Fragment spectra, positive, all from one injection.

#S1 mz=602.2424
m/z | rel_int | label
148.004 | 99 | 
355.264 | 6 | 
361.251 | 5 | 
373.275 | 3 | 
486.265 | 100 | C25H42O7S+•
504.276 | 51 | C26H43NNaO5S+ (loss of H2O4S)
522.285 | 7 | C26H45NNaO6S+ (loss of SO3)
Level 3: C26H45NO9S2 | [M+Na]+ | CC(CCC(=O)NCCS(=O)(=O)O)C1CCC2C3CCC4CC(OS(=O)(=O)O)CCC4(C)C3CC(O)C12C or isomer Could also be CC(CCC(=O)NCCS(=O)(=O)O)C1CCC2C3C(O)CC4CC(OS(=O)(=O)O)CCC4(C)C3CCC12C. Retention time: 3.3 min.

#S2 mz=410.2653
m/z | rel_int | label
116.071 | 13 | C5H10NO2+
168.138 | 44 | C10H18NO+
196.133 | 100 | C11H18NO2+
267.207 | 4 | 
295.202 | 11 | C16H27N2O3+
347.185 | 2 | 
Ion C21H36N3O5+, likely [M+H]+ of C21H35N3O5; structure open. Confidence 0.99. Retention time: 3.3 min.

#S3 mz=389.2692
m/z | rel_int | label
95.086 | 24 | C7H11+
157.102 | 10 | C12H13+
159.117 | 7 | C12H15+
175.112 | 7 | C12H15O+
197.132 | 7 | C15H17+
209.132 | 7 | C16H17+
211.148 | 18 | C16H19+
223.148 | 7 | 
252.187 | 15 | C19H24+•
253.159 | 9 | 
253.196 | 13 | C19H25+
270.198 | 22 | C19H26O+•
317.228 | 8 | 
335.238 | 32 | C24H31O+ (loss of 3 H2O)
353.248 | 100 | C24H33O2+ (loss of 2 H2O)
371.189 | 8 | 
371.258 | 61 | C24H35O3+ (loss of H2O)
389.269 | 7 | precursor
Ion formula C24H37O4+; adduct and structure open. Confidence 1.00. Retention time: 3.3 min.

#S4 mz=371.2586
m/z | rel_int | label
81.070 | 8 | 
95.086 | 37 | C7H11+
107.086 | 10 | C8H11+
121.101 | 7 | C9H13+
145.101 | 9 | C11H13+
157.101 | 10 | C12H13+
159.117 | 9 | C12H15+
197.133 | 14 | C15H17+
211.148 | 38 | C16H19+
241.159 | 8 | 
252.188 | 19 | C19H24+•
253.195 | 14 | C19H25+
270.198 | 19 | 
317.227 | 12 | C24H29+ (loss of 3 H2O)
335.237 | 45 | C24H31O+ (loss of 2 H2O)
353.174 | 12 | 
353.248 | 100 | C24H33O2+ (loss of H2O)
371.256 | 48 | precursor
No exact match. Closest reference: 3a,4b,7a-trihydroxy-5b-cholanoic acid, CC(CCC(=O)O)C1CCC2C3C(O)CC4C(O)C(O)CCC4(C)C3CCC12C ([M+H-2H2O]+ 373.2737), shifted by -2.0157 (-H2). Ion formula C24H35O3+. The formula is firmer than the structure. Possibly an in-source product of S3. Retention time: 3.3 min.

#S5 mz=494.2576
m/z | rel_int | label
119.086 | 4 | C9H11+
126.022 | 33 | C2H8NO3S+
155.086 | 7 | C12H11+
173.096 | 6 | C12H13O+
183.117 | 4 | C14H15+
197.133 | 6 | C15H17+
199.148 | 5 | C15H19+
208.064 | 4 | C7H14NO4S+
209.133 | 100 | C16H17+
215.144 | 3 | C15H19O+
223.148 | 4 | C17H19+
227.143 | 9 | C16H19O+
275.180 | 5 | 
315.211 | 10 | C24H27+
333.222 | 34 | C24H29O+
351.232 | 26 | C24H31O2+
458.237 | 7 | C26H36NO4S+ (loss of 2 H2O)
476.247 | 28 | C26H38NO5S+ (loss of H2O)
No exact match. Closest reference: a known compound, CC(CCC(=O)NCCS(=O)(=O)O)C1CCC2C3C=CC4CC(=O)CCC4(C)C3CC(O)C12C ([M+H]+ 496.2727), shifted by -2.0157 (-H2). Formula C26H39NO6S, [M+H]+. The link is tentative. Retention time: 3.4 min.

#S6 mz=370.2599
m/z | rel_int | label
95.086 | 19 | C7H11+
105.070 | 9 | C8H9+
109.101 | 10 | C8H13+
121.101 | 13 | C9H13+
123.117 | 14 | C9H15+
147.117 | 9 | C11H15+
163.112 | 10 | C11H15O+
191.107 | 9 | C12H15O2+
209.118 | 77 | C12H17O3+
211.148 | 10 | 
213.164 | 9 | 
229.196 | 13 | C17H25+
253.195 | 23 | C19H25+
271.206 | 30 | C19H27O+ (loss of CH9NO4)
275.201 | 39 | C18H27O2+ (loss of C2H9NO3)
277.180 | 22 | C17H25O3+ (loss of C3H11NO2)
299.201 | 27 | C20H27O2+ (loss of H9NO3)
317.212 | 100 | C20H29O3+ (loss of 2 H2O + NH3)
Ion C20H36NO5+, likely [M+NH4]+ of C20H32O5; structure open. Confidence 0.94. Retention time: 3.4 min.

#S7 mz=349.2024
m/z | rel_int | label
159.117 | 7 | C12H15+
163.076 | 4 | C10H11O2+
171.117 | 24 | C13H15+
173.133 | 7 | C13H17+
197.133 | 4 | C15H17+
215.143 | 3 | 
217.122 | 11 | C14H17O2+
229.123 | 3 | 
239.180 | 9 | C18H23+
241.194 | 3 | 
257.190 | 100 | C18H25O+ (loss of C2H4O4)
267.175 | 5 | C19H23O+ (loss of CH6O4)
285.123 | 3 | 
285.185 | 27 | C19H25O2+ (loss of CH2O2 + H2O)
303.196 | 12 | C19H27O3+ (loss of CH2O2)
313.182 | 6 | 
331.191 | 46 | C20H27O4+ (loss of H2O)
349.202 | 19 | precursor
Ion C20H29O5+, likely [M+H]+ of C20H28O5; structure open. Confidence 0.91. Retention time: 3.5 min.
Possible structures for C20H28O5 [M+H]+ (probability): Gibberellin A14, C=C1CC23CC1CCC2C1(C)CCC(O)C(C)(C(=O)O)C1C3C(=O)O: 0.30; none of these: 0.70

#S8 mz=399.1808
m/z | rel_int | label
147.044 | 3 | 
173.060 | 3 | 
187.076 | 3 | 
209.097 | 3 | 
237.092 | 3 | 
251.107 | 3 | 
261.091 | 3 | 
267.101 | 3 | 
279.102 | 3 | 
299.142 | 8 | C22H19O+
302.130 | 3 | 
317.154 | 18 | C22H21O2+ (loss of CH6O4)
327.139 | 6 | C23H19O2+ (loss of H8O4)
335.165 | 3 | 
345.149 | 100 | C23H21O3+ (loss of 3 H2O)
363.159 | 12 | C23H23O4+ (loss of 2 H2O)
381.170 | 10 | C23H25O5+ (loss of H2O)
399.180 | 18 | precursor
Ion formula C23H27O6+; adduct and structure open. Confidence 0.99. Retention time: 3.6 min.

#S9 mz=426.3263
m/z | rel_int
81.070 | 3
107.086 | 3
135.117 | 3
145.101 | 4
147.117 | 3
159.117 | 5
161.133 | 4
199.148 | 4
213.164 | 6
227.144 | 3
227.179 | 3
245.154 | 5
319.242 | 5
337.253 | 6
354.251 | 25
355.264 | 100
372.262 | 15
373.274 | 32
Not annotated. Retention time: 3.7 min.

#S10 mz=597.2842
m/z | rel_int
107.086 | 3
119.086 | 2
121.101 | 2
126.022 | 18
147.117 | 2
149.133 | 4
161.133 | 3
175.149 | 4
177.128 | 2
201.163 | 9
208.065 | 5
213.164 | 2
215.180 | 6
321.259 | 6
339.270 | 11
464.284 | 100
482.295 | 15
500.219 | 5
No confident match or formula. Retention time: 3.7 min.

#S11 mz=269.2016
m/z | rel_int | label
93.057 | 2 | 
184.100 | 100 | C12H12N2+•
185.108 | 39 | C12H13N2+ (loss of C6H12)
269.201 | 20 | precursor
Level 2: 6PPD | C18H24N2 | [M+H]+ | CC(C)CC(C)Nc1ccc(Nc2ccccc2)cc1. Retention time: 3.7 min.

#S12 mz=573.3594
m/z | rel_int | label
95.085 | 7 | C7H11+
109.101 | 6 | C8H13+
126.022 | 35 | C2H8NO3S+
147.117 | 7 | C11H15+
159.117 | 9 | C12H15+
161.133 | 10 | C12H17+
209.132 | 8 | 
211.148 | 7 | C16H19+
251.180 | 8 | 
253.195 | 18 | C19H25+
267.211 | 7 | C20H27+
269.190 | 18 | C19H25O+
349.290 | 12 | 
367.300 | 13 | C26H39O+
377.284 | 30 | 
395.295 | 28 | 
502.298 | 49 | C29H44NO4S+ (loss of H9NO3)
520.309 | 100 | C29H46NO5S+ (loss of 2 H2O + NH3)
Ion C29H53N2O7S+, likely [M+NH4]+ of C29H49NO7S; structure open. Likely class: Steroids and steroid derivatives. Confidence 0.94. Retention time: 3.7 min.

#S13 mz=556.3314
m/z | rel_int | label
95.086 | 19 | C7H11+
109.101 | 16 | C8H13+
126.022 | 70 | C2H8NO3S+
159.117 | 29 | C12H15+
161.132 | 23 | C12H17+
209.132 | 16 | C16H17+
211.148 | 23 | C16H19+
251.180 | 18 | C19H23+
253.195 | 46 | C19H25+
267.212 | 20 | C20H27+
269.190 | 44 | C19H25O+
271.207 | 16 | C19H27O+
349.289 | 36 | C26H37+
367.299 | 29 | C26H39O+
377.284 | 76 | C27H37O+
395.295 | 56 | C27H39O2+
502.299 | 97 | C29H44NO4S+ (loss of 3 H2O)
520.310 | 100 | C29H46NO5S+ (loss of 2 H2O)
Ion formula C29H50NO7S+; adduct and structure open. Confidence 0.99. Retention time: 3.7 min.

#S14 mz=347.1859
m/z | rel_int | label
93.070 | 2 | 
107.086 | 7 | C8H11+
133.065 | 3 | 
139.075 | 2 | 
147.080 | 4 | 
181.101 | 2 | 
199.112 | 2 | 
227.180 | 7 | C17H23+
237.164 | 29 | C18H21+
239.180 | 2 | 
255.175 | 37 | C18H23O+ (loss of C2H4O4)
273.185 | 2 | 
283.170 | 11 | C19H23O2+ (loss of CH2O2 + H2O)
301.180 | 100 | C19H25O3+ (loss of CH2O2)
329.175 | 4 | 
347.186 | 12 | precursor
Ion C20H27O5+, likely [M+H]+ of C20H26O5; structure open. Confidence 0.93. Retention time: 3.7 min.

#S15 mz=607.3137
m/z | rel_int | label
148.076 | 22 | C9H10NO+
166.086 | 100 | C9H12NO2+
180.102 | 9 | C10H14NO2+
273.160 | 8 | C16H21N2O2+
291.171 | 29 | C16H23N2O3+
303.169 | 4 | 
305.150 | 2 | 
Ion formula C33H43N4O7+; adduct and structure open. Confidence 0.97. Retention time: 3.7 min.

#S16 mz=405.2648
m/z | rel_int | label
95.086 | 8 | C7H11+
119.086 | 13 | C9H11+
145.102 | 11 | C11H13+
159.117 | 7 | C12H15+
209.133 | 23 | C16H17+
213.164 | 11 | C16H21+
227.142 | 16 | 
229.159 | 16 | C16H21O+
241.160 | 11 | C17H21O+
307.207 | 11 | C22H27O+ (loss of C2H10O4)
323.238 | 40 | C23H31O+ (loss of CH6O4)
325.217 | 9 | C22H29O2+ (loss of C2H8O3)
333.222 | 36 | C24H29O+ (loss of H8O4)
341.248 | 12 | C23H33O2+ (loss of CH2O2 + H2O)
351.232 | 100 | C24H31O2+ (loss of 3 H2O)
369.243 | 95 | C24H33O3+ (loss of 2 H2O)
387.253 | 62 | C24H35O4+ (loss of H2O)
405.266 | 9 | precursor
Ion C24H37O5+, likely [M+H]+ of C24H36O5; structure open. Confidence 0.84. Retention time: 3.8 min.
Possible structures for C24H36O5 [M+H]+ (probability): 12alpha-hydroxy-3,7-diketocholanic acid, CC(CCC(=O)O)C1CCC2C3C(=O)CC4CC(=O)CCC4(C)C3CC(O)C12C: 0.15; 3alpha,12alpha-Dihydroxy-6-oxo-5beta-chol-7-en-24-oic Acid, CC(CCC(=O)O)C1CCC2C3=CC(=O)C4CC(O)CCC4(C)C3CC(O)C21C: 0.09; 6,7-diketolithocholic acid, CC(CCC(=O)O)C1CCC2C3C(=O)C(=O)C4CC(O)CCC4(C)C3CCC12C: 0.04; 3alpha-Hydroxy-1,7-dioxo-5beta-cholan-24-oic Acid, CC(CCC(=O)O)C1CCC2C3C(=O)CC4CC(O)CC(=O)C4(C)C3CCC12C: 0.04; 2beta,3beta-Dihydroxy-6-oxo-5alpha-chol-7-en-24-oic acid, CC(CCC(=O)O)C1CCC2C3=CC(=O)C4CC(O)C(O)CC4(C)C3CCC21C: 0.03; none of these: 0.65

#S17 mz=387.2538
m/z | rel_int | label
95.085 | 6 | C7H11+
109.065 | 8 | C7H9O+
145.102 | 6 | C11H13+
197.133 | 7 | C15H17+
199.148 | 5 | C15H19+
209.133 | 12 | C16H17+
213.127 | 6 | C15H17O+
223.148 | 7 | C17H19+
227.144 | 7 | C16H19O+
288.205 | 6 | 
305.226 | 6 | C23H29+ (loss of CH6O4)
323.236 | 12 | C23H31O+ (loss of CH2O2 + H2O)
333.221 | 11 | C24H29O+ (loss of 3 H2O)
343.190 | 13 | C21H27O4+ (loss of C3H8)
351.232 | 28 | C24H31O2+ (loss of 2 H2O)
369.168 | 10 | 
369.242 | 22 | C24H33O3+ (loss of H2O)
387.254 | 100 | precursor
Ion formula C24H35O4+; adduct and structure open. Confidence 0.99. Retention time: 3.8 min.

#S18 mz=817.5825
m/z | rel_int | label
81.070 | 4 | C6H9+
121.101 | 3 | 
133.101 | 4 | 
135.117 | 4 | C10H15+
145.101 | 4 | C11H13+
147.117 | 7 | C11H15+
149.133 | 3 | 
159.117 | 15 | C12H15+
161.133 | 9 | C12H17+
173.133 | 6 | C13H17+
175.148 | 3 | 
185.133 | 3 | 
199.148 | 5 | C15H19+
213.164 | 5 | C16H21+
319.242 | 6 | C24H31+
337.253 | 15 | C24H33O+
355.264 | 100 | C24H35O2+
373.274 | 43 | C24H37O3+
Ion formula C48H81O10+; adduct and structure open. Confidence 1.00. Retention time: 3.8 min.
Possible structures for C24H40O5 [2M+H]+ (probability): Muricholic acid, CC(CCC(=O)O)C1CCC2C3C(O)C(O)C4CC(O)CCC4(C)C3CCC12C: 0.30; none of these: 0.70

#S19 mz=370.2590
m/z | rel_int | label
121.101 | 6 | C9H13+
123.117 | 24 | C9H15+
133.101 | 8 | C10H13+
155.086 | 8 | C12H11+
197.133 | 8 | C15H17+
201.164 | 25 | C15H21+
209.117 | 11 | C12H17O3+
211.148 | 31 | 
243.211 | 10 | C18H27+
247.170 | 15 | 
253.195 | 40 | C19H25+
257.154 | 10 | C17H21O2+
261.149 | 9 | 
271.206 | 61 | C19H27O+ (loss of CH9NO4)
289.216 | 24 | C19H29O2+ (loss of CH7NO3)
299.201 | 27 | C20H27O2+ (loss of H9NO3)
317.212 | 100 | C20H29O3+ (loss of 2 H2O + NH3)
335.222 | 19 | C20H31O4+ (loss of H2O + NH3)
Ion C20H36NO5+, likely [M+NH4]+ of C20H32O5; structure open. Confidence 0.98. Retention time: 3.8 min.

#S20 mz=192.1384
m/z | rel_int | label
100.076 | 5 | C5H10NO+ (loss of C7H8)
110.009 | 5 | 
119.049 | 100 | C8H7O+ (loss of C4H11N)
128.019 | 13 | 
192.138 | 87 | precursor
Ion formula C12H18NO+; adduct and structure open. Confidence 1.00. Retention time: 3.9 min.

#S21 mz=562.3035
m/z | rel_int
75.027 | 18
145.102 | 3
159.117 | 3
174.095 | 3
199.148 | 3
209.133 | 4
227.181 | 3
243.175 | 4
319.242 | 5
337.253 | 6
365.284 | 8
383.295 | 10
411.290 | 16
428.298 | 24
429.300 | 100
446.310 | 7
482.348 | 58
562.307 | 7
No annotation. Retention time: 3.9 min.

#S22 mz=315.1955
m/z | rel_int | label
143.086 | 5 | C11H11+
155.086 | 10 | C12H11+
157.102 | 12 | C12H13+
167.086 | 6 | C13H11+
169.102 | 7 | C13H13+
173.133 | 5 | C13H17+
185.133 | 8 | C14H17+
187.113 | 6 | 
195.117 | 14 | C15H15+
197.133 | 6 | C15H17+
209.133 | 35 | C16H17+
211.148 | 17 | C16H19+
223.149 | 7 | C17H19+ (loss of C3H8O3)
227.144 | 8 | C16H19O+ (loss of C4H8O2)
251.180 | 68 | C19H23+ (loss of CH2O2 + H2O)
269.190 | 68 | C19H25O+ (loss of CH2O2)
297.185 | 100 | C20H25O2+ (loss of H2O)
315.195 | 45 | precursor
Ion formula C20H27O3+; adduct and structure open. Confidence 1.00. Retention time: 3.9 min.

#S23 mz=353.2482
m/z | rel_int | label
95.086 | 9 | C7H11+
143.086 | 15 | C11H11+
145.101 | 8 | C11H13+
157.101 | 10 | C12H13+
209.133 | 12 | C16H17+
225.164 | 15 | C17H21+
227.143 | 11 | C16H19O+
235.148 | 47 | C18H19+
245.154 | 21 | C16H21O2+
253.159 | 42 | C18H21O+
261.164 | 8 | 
271.169 | 56 | C18H23O2+ (loss of C6H10)
285.185 | 15 | C19H25O2+ (loss of C5H8)
297.185 | 24 | C20H25O2+ (loss of C4H8)
311.201 | 9 | C21H27O2+ (loss of C3H6)
317.227 | 33 | C24H29+ (loss of 2 H2O)
335.237 | 46 | C24H31O+ (loss of H2O)
353.249 | 100 | precursor
Ion formula C24H33O2+; adduct and structure open. Likely class: Steroids and steroid derivatives. Possibly formed in the source. Confidence 0.99. Retention time: 4.0 min.

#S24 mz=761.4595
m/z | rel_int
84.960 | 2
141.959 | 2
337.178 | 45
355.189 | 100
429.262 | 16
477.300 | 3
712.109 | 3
Not annotated. Retention time: 4.0 min.

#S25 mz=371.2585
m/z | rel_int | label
81.070 | 6 | C6H9+
95.086 | 6 | C7H11+
105.070 | 6 | C8H9+
157.101 | 8 | C12H13+
159.117 | 9 | C12H15+
197.132 | 13 | C15H17+
199.149 | 7 | C15H19+
209.133 | 7 | C16H17+
211.148 | 9 | C16H19+
227.143 | 7 | C16H19O+
243.137 | 10 | C16H19O2+
307.243 | 7 | C23H31+ (loss of CH2O2 + H2O)
311.201 | 8 | C21H27O2+ (loss of C3H8O)
317.226 | 16 | C24H29+ (loss of 3 H2O)
335.237 | 52 | C24H31O+ (loss of 2 H2O)
353.177 | 20 | 
353.248 | 100 | C24H33O2+ (loss of H2O)
371.259 | 70 | precursor
Ion formula C24H35O3+; adduct and structure open. Possibly formed in the source. Confidence 1.00. Retention time: 4.0 min.

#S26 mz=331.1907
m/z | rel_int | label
95.086 | 14 | C7H11+
107.086 | 20 | C8H11+
109.101 | 43 | C8H13+
131.086 | 15 | C10H11+
133.101 | 12 | C10H13+
147.117 | 54 | C11H15+
153.091 | 19 | C9H13O2+
157.101 | 43 | C12H13+
163.076 | 17 | C10H11O2+
189.092 | 16 | C12H13O2+
193.123 | 76 | C12H17O2+
203.107 | 69 | C13H15O2+
211.148 | 16 | C16H19+
239.180 | 57 | C18H23+ (loss of C2H4O4)
267.174 | 48 | C19H23O+ (loss of CH2O2 + H2O)
285.185 | 100 | C19H25O2+ (loss of CH2O2)
313.180 | 32 | C20H25O3+ (loss of H2O)
331.190 | 78 | precursor
Ion formula C20H27O4+; adduct and structure open. Confidence 1.00. Retention time: 4.0 min.

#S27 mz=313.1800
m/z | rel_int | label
81.070 | 6 | C6H9+
85.101 | 6 | C6H13+
95.086 | 5 | C7H11+
113.096 | 7 | C7H13O+
119.086 | 10 | C9H11+
133.101 | 10 | C10H13+
173.096 | 9 | C12H13O+
185.096 | 7 | C13H13O+
187.112 | 5 | C13H15O+
209.132 | 7 | C16H17+
211.112 | 42 | C15H15O+
214.032 | 15 | 
249.164 | 8 | C19H21+ (loss of CH2O2 + H2O)
267.175 | 100 | C19H23O+ (loss of CH2O2)
277.216 | 7 | 
295.170 | 6 | C20H23O2+ (loss of H2O)
295.226 | 6 | 
313.180 | 22 | precursor
Ion formula C20H25O3+; adduct and structure open. Confidence 0.92. Retention time: 4.1 min.

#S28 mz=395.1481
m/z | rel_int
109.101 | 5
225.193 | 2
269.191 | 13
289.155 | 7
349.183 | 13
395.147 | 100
Not annotated. Retention time: 4.1 min.

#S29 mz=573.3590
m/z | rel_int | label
126.022 | 10 | C2H8NO3S+
145.101 | 6 | C11H13+
159.117 | 13 | C12H15+
161.133 | 6 | C12H17+
182.082 | 6 | C9H12NO3+
197.132 | 5 | C15H17+
199.148 | 6 | C15H19+
251.180 | 9 | 
253.195 | 8 | C19H25+
267.211 | 39 | C20H27+
279.211 | 10 | 
321.259 | 9 | C16H37N2O2S+
349.289 | 14 | 
359.274 | 7 | 
377.284 | 31 | 
502.299 | 100 | C29H44NO4S+ (loss of H9NO3)
520.310 | 66 | C29H46NO5S+ (loss of 2 H2O + NH3)
538.324 | 6 | 
Ion C29H53N2O7S+, likely [M+NH4]+ of C29H49NO7S; structure open. Likely class: Steroids and steroid derivatives. Confidence 0.90. Retention time: 4.1 min.

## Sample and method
Organism or sample type: Mus musculus
Acquired on: Q Exactive
Sample metadata: material: feces
Project: IHCair BSH mouse fecal QE
